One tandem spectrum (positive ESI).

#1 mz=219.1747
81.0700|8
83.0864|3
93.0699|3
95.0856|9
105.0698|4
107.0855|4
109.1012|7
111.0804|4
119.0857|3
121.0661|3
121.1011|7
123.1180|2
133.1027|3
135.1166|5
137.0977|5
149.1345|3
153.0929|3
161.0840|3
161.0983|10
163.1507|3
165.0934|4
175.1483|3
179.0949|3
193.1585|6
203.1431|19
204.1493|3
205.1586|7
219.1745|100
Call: Composition C15H23O+; not identified further. Confidence 1.00. tR 5 s.
Annotated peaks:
  81.0700 = C6H9+
  83.0864 = C6H11+
  93.0699 = C7H9+
  95.0856 = C7H11+
  105.0698 = C8H9+
  107.0855 = C8H11+
  109.1012 = C8H13+
  111.0804 = C7H11O+
  119.0857 = C9H11+
  175.1483 = C13H19+
  193.1585 = C13H21O+
  203.1431 = C14H19O+
  205.1586 = C14H21O+
  219.1745 = C15H23O+ precursor

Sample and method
Organisms in the study include: Homo sapiens, Propionibacterium acnes
Instrument: Q Exactive
Preparation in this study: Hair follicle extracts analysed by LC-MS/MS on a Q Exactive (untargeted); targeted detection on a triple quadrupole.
Title: hair follicles propimycin detection
